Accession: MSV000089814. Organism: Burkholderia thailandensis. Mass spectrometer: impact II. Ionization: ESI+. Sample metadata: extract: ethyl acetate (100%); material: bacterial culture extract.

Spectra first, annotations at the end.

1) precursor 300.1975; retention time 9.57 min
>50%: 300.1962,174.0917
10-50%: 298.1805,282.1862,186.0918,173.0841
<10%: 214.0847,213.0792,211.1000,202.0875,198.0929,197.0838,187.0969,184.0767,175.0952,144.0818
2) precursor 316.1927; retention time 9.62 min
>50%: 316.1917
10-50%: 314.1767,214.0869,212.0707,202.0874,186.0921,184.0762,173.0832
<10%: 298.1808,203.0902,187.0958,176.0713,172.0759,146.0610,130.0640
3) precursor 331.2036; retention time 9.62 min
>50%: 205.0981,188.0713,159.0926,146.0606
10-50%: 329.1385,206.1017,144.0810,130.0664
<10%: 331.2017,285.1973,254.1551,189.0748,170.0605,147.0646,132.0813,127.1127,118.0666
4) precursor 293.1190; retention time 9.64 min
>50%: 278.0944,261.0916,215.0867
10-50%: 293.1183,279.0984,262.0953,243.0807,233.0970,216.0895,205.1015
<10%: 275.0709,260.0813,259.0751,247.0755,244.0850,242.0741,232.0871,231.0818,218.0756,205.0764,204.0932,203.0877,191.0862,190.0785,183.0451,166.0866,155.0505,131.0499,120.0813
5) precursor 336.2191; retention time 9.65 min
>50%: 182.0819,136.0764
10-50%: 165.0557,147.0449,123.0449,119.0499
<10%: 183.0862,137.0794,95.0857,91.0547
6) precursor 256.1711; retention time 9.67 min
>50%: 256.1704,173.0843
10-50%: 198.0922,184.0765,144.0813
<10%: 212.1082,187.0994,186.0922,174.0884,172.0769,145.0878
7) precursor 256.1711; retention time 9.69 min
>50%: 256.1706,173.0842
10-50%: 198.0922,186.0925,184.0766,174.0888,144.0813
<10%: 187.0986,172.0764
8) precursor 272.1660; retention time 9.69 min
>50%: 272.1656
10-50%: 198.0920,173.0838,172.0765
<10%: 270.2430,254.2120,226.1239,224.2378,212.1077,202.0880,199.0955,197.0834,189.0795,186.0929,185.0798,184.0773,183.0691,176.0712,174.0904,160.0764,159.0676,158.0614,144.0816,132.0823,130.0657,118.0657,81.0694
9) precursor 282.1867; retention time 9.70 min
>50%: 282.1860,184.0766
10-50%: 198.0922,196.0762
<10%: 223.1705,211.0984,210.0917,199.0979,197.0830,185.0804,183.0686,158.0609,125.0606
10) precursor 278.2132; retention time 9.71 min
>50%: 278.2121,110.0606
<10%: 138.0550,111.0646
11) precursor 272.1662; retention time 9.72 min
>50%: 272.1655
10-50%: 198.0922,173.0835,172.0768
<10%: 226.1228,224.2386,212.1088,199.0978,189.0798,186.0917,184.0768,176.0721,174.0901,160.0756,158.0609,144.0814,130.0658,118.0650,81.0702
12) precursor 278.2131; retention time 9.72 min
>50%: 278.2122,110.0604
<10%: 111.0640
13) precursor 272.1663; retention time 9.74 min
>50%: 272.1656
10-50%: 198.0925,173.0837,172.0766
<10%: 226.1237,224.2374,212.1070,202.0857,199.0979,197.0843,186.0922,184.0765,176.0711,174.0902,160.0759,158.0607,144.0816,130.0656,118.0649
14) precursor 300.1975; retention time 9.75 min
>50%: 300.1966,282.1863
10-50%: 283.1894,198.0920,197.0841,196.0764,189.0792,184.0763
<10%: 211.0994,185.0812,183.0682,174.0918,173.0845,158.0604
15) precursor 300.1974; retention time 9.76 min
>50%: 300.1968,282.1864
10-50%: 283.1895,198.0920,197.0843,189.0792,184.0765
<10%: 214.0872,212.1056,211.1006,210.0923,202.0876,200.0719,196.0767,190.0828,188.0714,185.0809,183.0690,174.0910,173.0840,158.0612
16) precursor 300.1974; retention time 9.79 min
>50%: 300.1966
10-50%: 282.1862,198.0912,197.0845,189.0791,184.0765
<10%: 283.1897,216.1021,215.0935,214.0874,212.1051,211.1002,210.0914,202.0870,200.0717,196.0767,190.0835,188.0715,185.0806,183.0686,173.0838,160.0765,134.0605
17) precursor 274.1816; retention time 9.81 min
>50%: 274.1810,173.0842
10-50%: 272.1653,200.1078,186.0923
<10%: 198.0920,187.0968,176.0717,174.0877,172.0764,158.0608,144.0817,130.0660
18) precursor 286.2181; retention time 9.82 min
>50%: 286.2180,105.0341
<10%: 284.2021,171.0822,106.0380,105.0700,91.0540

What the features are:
1 (300.1975): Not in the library, but it fragments like HMNQ (CCCCCCCCCc1[nH]c2ccccc2c(=O)c1C) offset by +13.9793 = +O -H2. That gives C19H25NO2 ([M+H]+). Most simply CH2 oxidized to a carbonyl, position undetermined. The formula is firmer than the structure.
Annotated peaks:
  144.0818 C10H10N+
  173.0841 C11H11NO+•
  174.0917 C11H12NO+
  184.0767 C12H10NO+
  186.0918 C12H12NO+
  198.0929 C13H12NO+
  202.0875 C12H12NO2+
  300.1962 C19H26NO2+ (precursor)
2 (316.1927): Formula only (level 4): C19H25NO3, [M+H]+.
Annotated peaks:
  146.0610 C9H8NO+
  172.0759 C11H10NO+
  173.0832 C11H11NO+•
  176.0713 C10H10NO2+
  184.0762 C12H10NO+
  186.0921 C12H12NO+
  202.0874 C12H12NO2+
  214.0869 C13H12NO2+
  298.1808 C19H24NO2+
  316.1917 C19H26NO3+ (precursor)
3 (331.2036): Putatively Trp-C8:0 (C19H26N2O3, [M+H]+): CCCCCCCC(=O)NC(Cc1c[nH]c2ccccc12)C(=O)O.
Annotated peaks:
  118.0666 C8H8N+
  127.1127 C8H15O+
  130.0664 C9H8N+ indolylmethyl (quinolinium)
  132.0813 C9H10N+
  144.0810 C10H10N+
  146.0606 C9H8NO+
  159.0926 C10H11N2+ tryptophan immonium
  170.0605 C11H8NO+
  188.0713 C11H10NO2+
  205.0981 C11H13N2O2+
  285.1973 C18H25N2O+
  331.2017 C19H27N2O3+ (precursor)
4 (293.1190): Composition C19H17O3+; not identified further. Class: Benzene and substituted derivatives.
Annotated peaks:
  131.0499 C9H7O+
  155.0505 C11H7O+
  183.0451 C12H7O2+
  191.0862 C15H11+
  203.0877 C16H11+
  205.1015 C16H13+
  215.0867 C17H11+
  231.0818 C17H11O+
  233.0970 C17H13O+
  243.0807 C18H11O+
  247.0755 C17H11O2+
  259.0751 C18H11O2+
  261.0916 C18H13O2+
  278.0944 C18H14O3+•
  293.1183 C19H17O3+ (precursor)
5 (336.2191): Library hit: C10:0 N-Acyl Tyrosine; C19H29NO4; [M+H]+; CCCCCCCCCC(=O)NC(Cc1ccc(O)cc1)C(=O)O. (Organic acids and derivatives > Carboxylic acids and derivatives).
Annotated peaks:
  91.0547 C7H7+ benzyl/tropylium
  95.0857 C7H11+
  119.0499 C8H7O+
  123.0449 C7H7O2+
  136.0764 C8H10NO+ tyrosine immonium
  147.0449 C9H7O2+
  165.0557 C9H9O3+
  182.0819 C9H12NO3+
6 (256.1711): Composition C17H22NO+; not identified further. Class: Quinolines and derivatives.
Annotated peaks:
  144.0813 C10H10N+
  172.0769 C11H10NO+
  173.0843 C11H11NO+•
  184.0765 C12H10NO+
  186.0922 C12H12NO+
  198.0922 C13H12NO+
  212.1082 C14H14NO+
  256.1704 C17H22NO+ (precursor)
7 (256.1711): Composition C17H22NO+; not identified further. Class: Quinolines and derivatives.
Annotated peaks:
  144.0813 C10H10N+
  172.0764 C11H10NO+
  173.0842 C11H11NO+•
  184.0766 C12H10NO+
  186.0925 C12H12NO+
  198.0922 C13H12NO+
  256.1706 C17H22NO+ (precursor)
8 (272.1660): Neutral formula C17H21NO2 ([M+H]+); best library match HMHQ-N-oxide:db, SMILES CCCCC=CCc1c(C)c(O)c2ccccc2[n+]1[O-].
Annotated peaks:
  81.0694 C6H9+
  118.0657 C8H8N+
  130.0657 C9H8N+
  132.0823 C9H10N+
  144.0816 C10H10N+
  158.0614 C10H8NO+
  159.0676 C10H9NO+•
  160.0764 C10H10NO+
  172.0765 C11H10NO+
  173.0838 C11H11NO+•
  176.0712 C10H10NO2+
  184.0773 C12H10NO+
  186.0929 C12H12NO+
  189.0795 C11H11NO2+•
  197.0834 C13H11NO+•
  198.0920 C13H12NO+
  202.0880 C12H12NO2+
  212.1077 C14H14NO+
  226.1239 C15H16NO+
  272.1656 C17H22NO2+ (precursor)
9 (282.1867): Formula only (level 4): ion C19H24NO+; adduct uncertain. Possibly an in-source product of 14.
Annotated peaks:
  158.0609 C10H8NO+
  183.0686 C12H9NO+•
  184.0766 C12H10NO+
  196.0762 C13H10NO+
  197.0830 C13H11NO+•
  198.0922 C13H12NO+
  210.0917 C14H12NO+
  282.1860 C19H24NO+ (precursor)
10 (278.2132): Composition C17H28NO2+; not identified further.
Ranked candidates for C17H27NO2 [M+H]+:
  N-(4-hydroxyphenyl)undecanamide, CCCCCCCCCCC(=O)Nc1ccc(O)cc1 0.15
  none of these 0.85
Annotated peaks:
  110.0606 C6H8NO+
  138.0550 C7H8NO2+
  278.2121 C17H28NO2+ (precursor)
11 (272.1662): Putatively HMHQ-N-oxide:db (C17H21NO2, [M+H]+): CCCCC=CCc1c(C)c(O)c2ccccc2[n+]1[O-] No standard was run, so an isomer is possible.
Annotated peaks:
  81.0702 C6H9+
  118.0650 C8H8N+
  130.0658 C9H8N+
  144.0814 C10H10N+
  158.0609 C10H8NO+
  160.0756 C10H10NO+
  172.0768 C11H10NO+
  173.0835 C11H11NO+•
  176.0721 C10H10NO2+
  184.0768 C12H10NO+
  186.0917 C12H12NO+
  189.0798 C11H11NO2+•
  198.0922 C13H12NO+
  212.1088 C14H14NO+
  226.1228 C15H16NO+
  272.1655 C17H22NO2+ (precursor)
12 (278.2131): Composition C17H28NO2+; not identified further.
Ranked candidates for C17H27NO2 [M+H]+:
  N-(4-hydroxyphenyl)undecanamide, CCCCCCCCCCC(=O)Nc1ccc(O)cc1 0.15
  none of these 0.85
Annotated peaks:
  110.0604 C6H8NO+
  278.2122 C17H28NO2+ (precursor)
13 (272.1663): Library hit: HMHQ-N-oxide:db; C17H21NO2; [M+H]+; c1ccc2c(O)c(C)c(CC=CCCCC)[n+]([O-])c2c1. Isomers are not excluded.
Annotated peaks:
  118.0649 C8H8N+
  130.0656 C9H8N+
  144.0816 C10H10N+
  158.0607 C10H8NO+
  160.0759 C10H10NO+
  172.0766 C11H10NO+
  173.0837 C11H11NO+•
  176.0711 C10H10NO2+
  184.0765 C12H10NO+
  186.0922 C12H12NO+
  197.0843 C13H11NO+•
  198.0925 C13H12NO+
  202.0857 C12H12NO2+
  212.1070 C14H14NO+
  226.1237 C15H16NO+
  272.1656 C17H22NO2+ (precursor)
14 (300.1975): Precursor ion composition C19H26NO2+; no structure assigned.
Annotated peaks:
  158.0604 C10H8NO+
  174.0918 C11H12NO+
  184.0763 C12H10NO+
  189.0792 C11H11NO2+•
  197.0841 C13H11NO+•
  198.0920 C13H12NO+
  282.1863 C19H24NO+
  300.1966 C19H26NO2+ (precursor)
15 (300.1974): Formula only (level 4): ion C19H26NO2+; adduct uncertain.
Annotated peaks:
  158.0612 C10H8NO+
  174.0910 C11H12NO+
  184.0765 C12H10NO+
  188.0714 C11H10NO2+
  189.0792 C11H11NO2+•
  197.0843 C13H11NO+•
  198.0920 C13H12NO+
  200.0719 C12H10NO2+
  202.0876 C12H12NO2+
  211.1006 C14H13NO+•
  214.0872 C13H12NO2+
  282.1864 C19H24NO+
  300.1968 C19H26NO2+ (precursor)
16 (300.1974): Composition C19H26NO2+; not identified further. Class: Quinolines and derivatives.
Annotated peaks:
  134.0605 C8H8NO+
  160.0765 C10H10NO+
  184.0765 C12H10NO+
  188.0715 C11H10NO2+
  189.0791 C11H11NO2+•
  197.0845 C13H11NO+•
  198.0912 C13H12NO+
  200.0717 C12H10NO2+
  202.0870 C12H12NO2+
  211.1002 C14H13NO+•
  214.0874 C13H12NO2+
  216.1021 C13H14NO2+
  282.1862 C19H24NO+
  300.1966 C19H26NO2+ (precursor)
17 (274.1816): Ion C17H24NO2+, likely [M+H]+ of C17H23NO2; structure open. Class: Quinolines and derivatives.
Ranked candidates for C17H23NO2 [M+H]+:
  CCCCCCCc1c(C)c(O)c2ccccc2[n+]1[O-] (in silico) 0.13
  3-heptyl-1-hydroxy-2-methylquinolin-4-one, CCCCCCCc1c(C)n(O)c2ccccc2c1=O 0.07
  2-n-octyl-4-hydroxyquinoline N-oxide, CCCCCCCCc1cc(O)c2ccccc2[n+]1[O-] 0.06
  none of these 0.74
Annotated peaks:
  130.0660 C9H8N+
  144.0817 C10H10N+
  158.0608 C10H8NO+
  172.0764 C11H10NO+
  173.0842 C11H11NO+•
  176.0717 C10H10NO2+
  186.0923 C12H12NO+
  200.1078 C13H14NO+
  274.1810 C17H24NO2+ (precursor)
18 (286.2181): Tentative composition C19H28NO+.
Annotated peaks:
  91.0540 C7H7+
  105.0341 C7H5O+
  105.0700 C8H9+
  171.0822 C12H11O+
  286.2180 C19H28NO+ (precursor)
